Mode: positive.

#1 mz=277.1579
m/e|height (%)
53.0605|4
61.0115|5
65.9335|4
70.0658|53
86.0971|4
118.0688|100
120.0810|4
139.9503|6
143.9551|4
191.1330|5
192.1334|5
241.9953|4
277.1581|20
C12H25N2O3S+; most likely C12H24N2O3S as [M+H]+. No structure assigned. Likely class: Carboxylic acids and derivatives. Retention 2.0 min.
Annotated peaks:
  61.0115: C2H5S+
  70.0658: C4H8N+
  86.0971: C5H12N+
  118.0688: C5H12NS+
  120.0810: C8H10N+
  277.1581: C12H25N2O3S+ (precursor)

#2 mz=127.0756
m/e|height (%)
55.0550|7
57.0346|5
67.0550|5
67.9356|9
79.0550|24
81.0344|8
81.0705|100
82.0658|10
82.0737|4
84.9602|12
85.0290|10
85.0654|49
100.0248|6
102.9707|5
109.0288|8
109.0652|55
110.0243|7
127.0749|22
C7H11O2+; most likely C7H10O2 as [M+H]+. No structure assigned. Retention 2.1 min.
Annotated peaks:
  55.0550: C4H7+ loss of C3H4O2
  57.0346: C3H5O+ loss of C4H6O
  67.0550: C5H7+ loss of C2H4O2
  79.0550: C6H7+ loss of CH4O2
  81.0344: C5H5O+ loss of C2H6O
  81.0705: C6H9+ loss of CH2O2
  85.0290: C4H5O2+ loss of C3H6
  85.0654: C5H9O+ loss of C2H2O
  109.0652: C7H9O+ loss of H2O
  127.0749: C7H11O2+ (precursor)

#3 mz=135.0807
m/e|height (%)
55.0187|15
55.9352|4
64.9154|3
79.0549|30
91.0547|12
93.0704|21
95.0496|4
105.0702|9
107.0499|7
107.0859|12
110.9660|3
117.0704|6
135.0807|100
Composition C9H11O+; not identified further. Retention 2.2 min.
Chance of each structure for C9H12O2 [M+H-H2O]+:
  3a-hydroxy-5,6,7,7a-tetrahydro-4H-inden-1-one, O=C1C=CC2(O)CCCCC12, p=5%
  7-hydroxy-3a,4,5,6,7,7a-hexahydroinden-1-one, O=C1C=CC2CCCC(O)C12, p=3%
  3-(cyclohexen-1-yl)prop-2-enoic acid, O=C(O)C=CC1=CCCCC1, p=3%
  not listed, p=89%
Annotated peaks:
  55.0187: C3H3O+ loss of C6H8
  79.0549: C6H7+ loss of C3H4O
  91.0547: C7H7+ loss of C2H4O
  93.0704: C7H9+ loss of C2H2O
  95.0496: C6H7O+ loss of C3H4
  105.0702: C8H9+ loss of CH2O
  107.0499: C7H7O+ loss of C2H4
  107.0859: C8H11+ loss of CO
  117.0704: C9H9+ loss of H2O
  135.0807: C9H11O+ (precursor)

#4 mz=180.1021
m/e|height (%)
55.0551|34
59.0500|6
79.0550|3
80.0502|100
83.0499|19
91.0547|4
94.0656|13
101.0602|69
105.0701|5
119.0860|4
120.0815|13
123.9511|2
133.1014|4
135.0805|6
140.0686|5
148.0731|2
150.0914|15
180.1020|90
Composition C10H14NO2+; not identified further. Retention 2.3 min.
Chance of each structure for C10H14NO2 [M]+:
  carboxybutylpyridinium, O=C(O)CCCC[n+]1ccccc1, p=29%
  not listed, p=71%
Annotated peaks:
  55.0551: C4H7+
  59.0500: C3H7O+
  80.0502: C5H6N+
  83.0499: C5H7O+ loss of C5H7NO
  94.0656: C6H8N+ loss of C4H6O2
  101.0602: C5H9O2+ loss of C5H5N
  105.0701: C8H9+ loss of C2H5NO2
  119.0860: C9H11+ loss of CH3NO2
  120.0815: C8H10N+ loss of C2H4O2
  135.0805: C9H11O+ loss of CH3NO
  150.0914: C9H12NO+ loss of CH2O
  180.1020: C10H14NO2+ (precursor)

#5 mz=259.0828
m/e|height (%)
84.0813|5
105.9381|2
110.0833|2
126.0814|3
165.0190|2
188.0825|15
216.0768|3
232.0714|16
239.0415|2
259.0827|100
C12H11N4O3+; most likely C12H10N4O3 as [M+H]+. No structure assigned. Likely class: Pteridines and derivatives. Retention 2.3 min.
Chance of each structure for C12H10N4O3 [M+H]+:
  8-methoxy-7-methyl-1H-benzo[g]pteridine-2,4-dione, COc1cc2nc3[nH]c(=O)[nH]c(=O)c3nc2cc1C, p=9%
  11-hydroxylumichrome, Cc1cc2nc3[nH]c(=O)[nH]c(=O)c3nc2cc1CO, p=7%
  not listed, p=84%
Annotated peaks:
  188.0825: C10H10N3O+ loss of C2HNO2
  216.0768: C11H10N3O2+ loss of HNCO
  232.0714: C11H10N3O3+ loss of HCN
  259.0827: C12H11N4O3+ (precursor)

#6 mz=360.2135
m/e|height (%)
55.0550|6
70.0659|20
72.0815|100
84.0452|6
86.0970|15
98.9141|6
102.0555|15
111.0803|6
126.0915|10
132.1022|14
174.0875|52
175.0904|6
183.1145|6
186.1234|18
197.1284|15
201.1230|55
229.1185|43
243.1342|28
C16H30N3O6+; most likely C16H29N3O6 as [M+H]+. No structure assigned. Retention 2.4 min.
Annotated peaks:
  55.0550: C4H7+
  70.0659: C4H8N+
  72.0815: C4H10N+
  84.0452: C4H6NO+
  86.0970: C5H12N+
  102.0555: C4H8NO2+
  111.0803: C7H11O+
  126.0915: C7H12NO+
  132.1022: C6H14NO2+
  174.0875: C6H12N3O3+
  186.1234: C8H16N3O2+
  197.1284: C10H17N2O2+
  201.1230: C9H17N2O3+
  229.1185: C10H17N2O4+
  243.1342: C11H19N2O4+

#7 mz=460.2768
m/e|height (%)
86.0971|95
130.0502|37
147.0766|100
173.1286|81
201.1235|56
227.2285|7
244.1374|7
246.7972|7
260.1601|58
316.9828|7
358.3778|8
C20H38N5O7+; most likely C20H37N5O7 as [M+H]+. No structure assigned. Retention 2.4 min.
Annotated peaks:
  86.0971: C5H12N+
  130.0502: C5H8NO3+
  147.0766: C5H11N2O3+
  173.1286: C8H17N2O2+
  201.1235: C9H17N2O3+
  260.1601: C11H22N3O4+

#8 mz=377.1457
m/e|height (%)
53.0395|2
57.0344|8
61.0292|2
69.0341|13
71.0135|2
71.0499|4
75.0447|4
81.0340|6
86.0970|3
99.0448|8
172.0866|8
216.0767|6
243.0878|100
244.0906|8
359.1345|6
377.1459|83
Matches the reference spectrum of Riboflavin. Formula C17H20N4O6, ion [M+H]+, structure Cc1cc2nc3c(O)nc(=O)nc-3n(CC(O)C(O)C(O)CO)c2cc1C. Compound class: Pteridines and derivatives. Retention 2.4 min.
Annotated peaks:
  53.0395: C4H5+
  57.0344: C3H5O+
  61.0292: C2H5O2+
  69.0341: C4H5O+
  71.0135: C3H3O2+
  71.0499: C4H7O+
  75.0447: C3H7O2+
  81.0340: C5H5O+
  99.0448: C5H7O2+
  172.0866: C10H10N3+
  216.0767: C11H10N3O2+
  377.1459: C17H21N4O6+ (precursor)

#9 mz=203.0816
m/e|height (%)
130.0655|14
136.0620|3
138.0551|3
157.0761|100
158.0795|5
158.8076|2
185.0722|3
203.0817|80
Composition C11H11N2O2+; not identified further. Retention 2.5 min.
Annotated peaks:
  130.0655: C9H8N+ loss of C2H3NO2
  157.0761: C10H9N2+ loss of CH2O2
  203.0817: C11H11N2O2+ (precursor)

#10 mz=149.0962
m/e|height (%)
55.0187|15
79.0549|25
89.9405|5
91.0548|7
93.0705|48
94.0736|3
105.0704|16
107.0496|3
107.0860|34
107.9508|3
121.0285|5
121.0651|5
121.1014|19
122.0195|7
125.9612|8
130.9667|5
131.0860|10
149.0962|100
Composition C10H13O+; not identified further. Retention 2.5 min.
Annotated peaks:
  55.0187: C3H3O+ loss of C7H10
  79.0549: C6H7+ loss of C4H6O
  91.0548: C7H7+ loss of C3H6O
  93.0705: C7H9+ loss of C3H4O
  105.0704: C8H9+ loss of C2H4O
  107.0496: C7H7O+ loss of C3H6
  107.0860: C8H11+ loss of C2H2O
  121.0651: C8H9O+ loss of C2H4
  121.1014: C9H13+ loss of CO
  131.0860: C10H11+ loss of H2O
  149.0962: C10H13O+ (precursor)

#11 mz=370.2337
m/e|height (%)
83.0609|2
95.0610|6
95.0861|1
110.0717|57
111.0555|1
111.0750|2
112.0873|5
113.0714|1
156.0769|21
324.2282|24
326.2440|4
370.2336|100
Ion formula probably C18H32N3O5+. Likely class: Carboxylic acids and derivatives. Retention 2.6 min.
Annotated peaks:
  95.0610: C5H7N2+
  110.0717: C5H8N3+
  112.0873: C5H10N3+
  156.0769: C6H10N3O2+
  324.2282: C17H30N3O3+ loss of CH2O2
  326.2440: C17H32N3O3+ loss of CO2
  370.2336: C18H32N3O5+ (precursor)

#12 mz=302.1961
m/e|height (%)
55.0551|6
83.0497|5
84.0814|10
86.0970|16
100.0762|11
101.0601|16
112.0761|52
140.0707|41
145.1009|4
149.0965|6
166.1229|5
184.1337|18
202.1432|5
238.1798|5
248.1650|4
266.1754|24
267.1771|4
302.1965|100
C15H28NO5+; most likely C15H27NO5 as [M+H]+. No structure assigned. Retention 2.6 min.
Annotated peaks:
  55.0551: C4H7+
  83.0497: C5H7O+
  84.0814: C5H10N+
  86.0970: C5H12N+
  100.0762: C5H10NO+
  101.0601: C5H9O2+
  112.0761: C6H10NO+
  140.0707: C7H10NO2+
  145.1009: C11H13+
  149.0965: C10H13O+
  166.1229: C10H16NO+
  184.1337: C10H18NO2+
  238.1798: C14H24NO2+ loss of CH2O2 + H2O
  248.1650: C15H22NO2+ loss of 3 H2O
  266.1754: C15H24NO3+ loss of 2 H2O
  302.1965: C15H28NO5+ (precursor)

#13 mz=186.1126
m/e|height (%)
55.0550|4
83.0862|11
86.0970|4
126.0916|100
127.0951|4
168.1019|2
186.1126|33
Composition C9H16NO3+; not identified further. Retention 2.6 min.
Annotated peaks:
  83.0862: C6H11+
  126.0916: C7H12NO+ loss of C2H4O2
  186.1126: C9H16NO3+ (precursor)

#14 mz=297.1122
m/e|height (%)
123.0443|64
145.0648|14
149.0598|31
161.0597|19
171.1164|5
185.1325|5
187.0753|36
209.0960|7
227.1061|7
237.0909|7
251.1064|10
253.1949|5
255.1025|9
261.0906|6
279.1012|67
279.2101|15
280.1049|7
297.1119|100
Composition C18H17O4+; not identified further. Retention 2.6 min.
Annotated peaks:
  123.0443: C7H7O2+
  145.0648: C10H9O+
  149.0598: C9H9O2+
  161.0597: C10H9O2+
  187.0753: C12H11O2+
  209.0960: C15H13O+ loss of C3H4O3
  237.0909: C16H13O2+ loss of C2H4O2
  251.1064: C17H15O2+ loss of CH2O2
  255.1025: C16H15O3+ loss of C2H2O
  261.0906: C18H13O2+ loss of 2 H2O
  279.1012: C18H15O3+ loss of H2O
  297.1119: C18H17O4+ (precursor)

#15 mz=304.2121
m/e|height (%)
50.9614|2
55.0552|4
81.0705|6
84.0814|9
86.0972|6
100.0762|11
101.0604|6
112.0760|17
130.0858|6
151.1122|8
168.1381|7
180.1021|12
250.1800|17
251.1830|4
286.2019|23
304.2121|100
C15H30NO5+; most likely C15H29NO5 as [M+H]+. No structure assigned. Retention 2.7 min.
Annotated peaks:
  55.0552: C4H7+
  81.0705: C6H9+
  84.0814: C5H10N+
  86.0972: C5H12N+
  100.0762: C5H10NO+
  101.0604: C5H9O2+
  112.0760: C6H10NO+
  130.0858: C6H12NO2+
  151.1122: C10H15O+
  168.1381: C10H18NO+
  250.1800: C15H24NO2+ loss of 3 H2O
  286.2019: C15H28NO4+ loss of H2O
  304.2121: C15H30NO5+ (precursor)

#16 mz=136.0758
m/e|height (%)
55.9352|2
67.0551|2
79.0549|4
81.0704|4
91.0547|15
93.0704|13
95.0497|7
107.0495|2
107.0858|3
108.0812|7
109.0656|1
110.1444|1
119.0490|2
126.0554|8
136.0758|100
Composition C8H10NO+; not identified further. Possibly formed in the source. Retention 2.8 min.
Annotated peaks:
  67.0551: C5H7+ loss of C3H3NO
  79.0549: C6H7+ loss of C2H3NO
  81.0704: C6H9+ loss of C2HNO
  91.0547: C7H7+ loss of CH3NO
  93.0704: C7H9+ loss of HNCO
  95.0497: C6H7O+ loss of C2H3N
  107.0495: C7H7O+ loss of CH3N
  108.0812: C7H10N+ loss of CO
  109.0656: C7H9O+ loss of HCN
  119.0490: C8H7O+ loss of NH3
  136.0758: C8H10NO+ (precursor)

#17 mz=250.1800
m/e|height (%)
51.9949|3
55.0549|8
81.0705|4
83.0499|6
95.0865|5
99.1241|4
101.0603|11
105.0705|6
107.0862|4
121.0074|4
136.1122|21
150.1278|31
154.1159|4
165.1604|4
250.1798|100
Composition C15H24NO2+; not identified further. Retention 2.8 min.
Annotated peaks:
  55.0549: C4H7+
  81.0705: C6H9+
  83.0499: C5H7O+
  95.0865: C7H11+
  101.0603: C5H9O2+
  105.0705: C8H9+
  107.0862: C8H11+
  136.1122: C9H14N+
  150.1278: C10H16N+
  250.1798: C15H24NO2+ (precursor)

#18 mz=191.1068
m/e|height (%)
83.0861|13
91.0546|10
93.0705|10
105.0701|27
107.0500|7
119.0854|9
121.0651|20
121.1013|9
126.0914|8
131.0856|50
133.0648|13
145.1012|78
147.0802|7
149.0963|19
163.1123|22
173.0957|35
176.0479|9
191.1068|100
Composition C12H15O2+; not identified further. Retention 2.8 min.
Annotated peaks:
  83.0861: C6H11+
  91.0546: C7H7+
  93.0705: C7H9+ loss of C5H6O2
  105.0701: C8H9+ loss of C4H6O2
  107.0500: C7H7O+ loss of C5H8O
  119.0854: C9H11+ loss of C3H4O2
  121.0651: C8H9O+ loss of C4H6O
  121.1013: C9H13+ loss of C3H2O2
  131.0856: C10H11+ loss of C2H4O2
  133.0648: C9H9O+ loss of C3H6O
  145.1012: C11H13+ loss of CH2O2
  147.0802: C10H11O+ loss of C2H4O
  149.0963: C10H13O+ loss of C2H2O
  163.1123: C11H15O+ loss of CO
  173.0957: C12H13O+ loss of H2O
  191.1068: C12H15O2+ (precursor)

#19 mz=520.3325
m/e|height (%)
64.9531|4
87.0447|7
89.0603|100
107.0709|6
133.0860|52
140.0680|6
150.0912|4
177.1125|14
C22H46O12, seen as [M+NH4]+; assigned to undecaethylene glycol, OCCOCCOCCOCCOCCOCCOCCOCCOCCOCCOCCO. Likely class: Organooxygen compounds. Retention 2.9 min.
Chance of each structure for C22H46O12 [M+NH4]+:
  undecaethylene glycol, OCCOCCOCCOCCOCCOCCOCCOCCOCCOCCOCCO, p=95%
  not listed, p=5%
Annotated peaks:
  87.0447: C4H7O2+
  89.0603: C4H9O2+
  107.0709: C4H11O3+
  133.0860: C6H13O3+
  150.0912: C9H12NO+
  177.1125: C8H17O4+

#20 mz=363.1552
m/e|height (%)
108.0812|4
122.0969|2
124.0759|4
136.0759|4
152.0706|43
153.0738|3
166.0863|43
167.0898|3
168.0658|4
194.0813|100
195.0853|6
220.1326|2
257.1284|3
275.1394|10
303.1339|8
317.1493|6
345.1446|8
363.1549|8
Ion formula probably C18H23N2O6+. Retention 2.9 min.
Annotated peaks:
  108.0812: C7H10N+
  152.0706: C8H10NO2+
  166.0863: C9H12NO2+
  194.0813: C10H12NO3+
  275.1394: C15H19N2O3+ loss of C3H4O3
  303.1339: C16H19N2O4+ loss of C2H4O2
  317.1493: C17H21N2O4+ loss of CH2O2
  345.1446: C18H21N2O5+ loss of H2O
  363.1549: C18H23N2O6+ (precursor)

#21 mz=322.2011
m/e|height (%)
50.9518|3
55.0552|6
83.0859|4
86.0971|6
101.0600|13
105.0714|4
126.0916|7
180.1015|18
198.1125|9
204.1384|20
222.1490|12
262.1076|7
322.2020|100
Composition C18H28NO4+; not identified further. Retention 2.9 min.
Annotated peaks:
  55.0552: C4H7+
  83.0859: C6H11+
  86.0971: C5H12N+
  101.0600: C5H9O2+
  126.0916: C7H12NO+
  180.1015: C10H14NO2+
  198.1125: C10H16NO3+
  204.1384: C13H18NO+
  222.1490: C13H20NO2+
  322.2020: C18H28NO4+ (precursor)

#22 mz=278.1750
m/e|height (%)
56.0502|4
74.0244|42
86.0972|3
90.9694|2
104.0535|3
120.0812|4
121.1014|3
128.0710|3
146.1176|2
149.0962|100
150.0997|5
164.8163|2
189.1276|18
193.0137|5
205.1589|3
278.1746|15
Composition C16H24NO3+; not identified further. Retention 3.0 min.
Annotated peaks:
  56.0502: C3H6N+
  74.0244: C2H4NO2+
  149.0962: C10H13O+
  189.1276: C13H17O+ loss of C3H7NO2
  278.1746: C16H24NO3+ (precursor)

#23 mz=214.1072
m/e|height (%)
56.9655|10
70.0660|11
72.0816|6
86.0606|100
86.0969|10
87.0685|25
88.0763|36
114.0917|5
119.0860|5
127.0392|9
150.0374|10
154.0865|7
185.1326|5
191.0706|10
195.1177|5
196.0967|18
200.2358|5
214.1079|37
Composition C10H16NO4+; not identified further. Retention 3.0 min.
Annotated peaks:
  70.0660: C4H8N+
  72.0816: C4H10N+
  86.0606: C4H8NO+
  86.0969: C5H12N+
  88.0763: C4H10NO+
  114.0917: C6H12NO+
  119.0860: C9H11+ loss of CH5NO4
  127.0392: C6H7O3+ loss of C4H9NO
  154.0865: C8H12NO2+ loss of C2H4O2
  196.0967: C10H14NO3+ loss of H2O
  214.1079: C10H16NO4+ (precursor)

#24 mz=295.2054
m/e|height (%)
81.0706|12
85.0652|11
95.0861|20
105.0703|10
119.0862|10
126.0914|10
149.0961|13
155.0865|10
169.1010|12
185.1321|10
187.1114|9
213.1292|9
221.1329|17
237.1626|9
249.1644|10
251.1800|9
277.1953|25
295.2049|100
Composition C21H27O+; not identified further. Retention 3.0 min.
Chance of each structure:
  dydrogesterone, CC(=O)C1CCC2C3C=CC4=CC(=O)CCC4(C)C3CCC12C as [M+H-H2O]+, p=28%
  9-(2-adamantylidene)-3,7-dimethylnona-2,4,6,8-tetraenal, CC(C=C=C1C2CC3CC(C2)CC1C3)=CC=CC(C)=CC=O as [M+H]+, p=11%
  2,6,11,15-tetramethylheptadeca-2,4,6,8,10,12,14,16-octaenal, C=CC(C)=CC=CC(C)=CC=CC=C(C)C=CC=C(C)C=O as [M+H]+, p=4%
  not listed, p=57%
Annotated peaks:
  81.0706: C6H9+
  85.0652: C5H9O+
  95.0861: C7H11+
  105.0703: C8H9+
  119.0862: C9H11+
  149.0961: C10H13O+
  155.0865: C12H11+
  169.1010: C13H13+
  185.1321: C14H17+
  187.1114: C13H15O+
  221.1329: C17H17+ loss of C4H10O
  249.1644: C19H21+ loss of C2H6O
  251.1800: C19H23+ loss of C2H4O
  277.1953: C21H25+ loss of H2O
  295.2049: C21H27O+ (precursor)

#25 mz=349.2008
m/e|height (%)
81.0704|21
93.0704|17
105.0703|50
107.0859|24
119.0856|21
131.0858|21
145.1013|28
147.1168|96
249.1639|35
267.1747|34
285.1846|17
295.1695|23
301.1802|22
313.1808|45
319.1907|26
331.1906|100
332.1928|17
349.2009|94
C20H29O5+; most likely C20H28O5 as [M+H]+. No structure assigned. Retention 3.0 min.
Annotated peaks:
  81.0704: C6H9+
  93.0704: C7H9+
  105.0703: C8H9+
  107.0859: C8H11+
  119.0856: C9H11+
  131.0858: C10H11+
  145.1013: C11H13+
  147.1168: C11H15+
  249.1639: C19H21+
  267.1747: C19H23O+ loss of CH6O4
  285.1846: C19H25O2+ loss of CH2O2 + H2O
  295.1695: C20H23O2+ loss of 3 H2O
  301.1802: C19H25O3+ loss of CH4O2
  313.1808: C20H25O3+ loss of 2 H2O
  319.1907: C19H27O4+ loss of CH2O
  331.1906: C20H27O4+ loss of H2O
  349.2009: C20H29O5+ (precursor)

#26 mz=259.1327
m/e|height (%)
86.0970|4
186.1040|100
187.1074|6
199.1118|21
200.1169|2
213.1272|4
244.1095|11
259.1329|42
Composition C16H19O3+; not identified further. Retention 3.0 min.
Annotated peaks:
  186.1040: C13H14O+•
  199.1118: C14H15O+ loss of C2H4O2
  244.1095: C15H16O3+•
  259.1329: C16H19O3+ (precursor)

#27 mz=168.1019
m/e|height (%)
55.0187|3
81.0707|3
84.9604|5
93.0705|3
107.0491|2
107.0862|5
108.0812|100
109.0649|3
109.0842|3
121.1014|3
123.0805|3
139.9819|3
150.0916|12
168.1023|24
Composition C9H14NO2+; not identified further. Retention 3.1 min.
Annotated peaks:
  107.0862: C8H11+ loss of CH3NO2
  108.0812: C7H10N+ loss of C2H4O2
  150.0916: C9H12NO+ loss of H2O
  168.1023: C9H14NO2+ (precursor)

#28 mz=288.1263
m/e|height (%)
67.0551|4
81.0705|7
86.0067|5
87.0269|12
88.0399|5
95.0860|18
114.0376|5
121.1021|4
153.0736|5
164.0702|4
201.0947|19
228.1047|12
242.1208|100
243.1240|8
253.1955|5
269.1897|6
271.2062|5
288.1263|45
Composition C13H22NO4S+; not identified further. Likely class: Carboxylic acids and derivatives. Retention 3.1 min.
Annotated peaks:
  67.0551: C5H7+
  81.0705: C6H9+
  86.0067: C3H4NS+
  87.0269: C4H7S+
  88.0399: C3H6NO2+
  95.0860: C7H11+
  114.0376: C5H8NS+
  121.1021: C9H13+
  153.0736: C9H13S+
  164.0702: C9H10NO2+
  201.0947: C10H17O2S+ loss of C3H5NO2
  242.1208: C12H20NO2S+ loss of CH2O2
  288.1263: C13H22NO4S+ (precursor)

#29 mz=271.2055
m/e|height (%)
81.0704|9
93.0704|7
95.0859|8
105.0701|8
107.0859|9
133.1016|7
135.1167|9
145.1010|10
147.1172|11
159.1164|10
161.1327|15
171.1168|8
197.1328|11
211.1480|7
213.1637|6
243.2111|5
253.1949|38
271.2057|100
Composition C19H27O+; not identified further. Likely class: Steroids and steroid derivatives. Retention 3.1 min.
Annotated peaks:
  81.0704: C6H9+
  93.0704: C7H9+
  95.0859: C7H11+
  105.0701: C8H9+
  107.0859: C8H11+
  133.1016: C10H13+
  135.1167: C10H15+
  145.1010: C11H13+
  147.1172: C11H15+
  159.1164: C12H15+
  161.1327: C12H17+
  171.1168: C13H15+
  197.1328: C15H17+ loss of C4H10O
  211.1480: C16H19+ loss of C3H8O
  213.1637: C16H21+ loss of C3H6O
  243.2111: C18H27+ loss of CO
  253.1949: C19H25+ loss of H2O
  271.2057: C19H27O+ (precursor)

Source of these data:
Organism or sample type: Rattus norvegicus
Instrument: Q Exactive
Material: feces
Treatment: prebiotic diet (GOS and polydextrose)
Time: time point 3
Strain: Sprague Dawley
Extract: methanol-water methanol-water (1:1)
Sleep: ad libitum
Latitude and longitude as deposited: 42.06 N, 87.67 W
Method: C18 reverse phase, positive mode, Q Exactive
Dataset: ONR Primary - Stool and Plasma
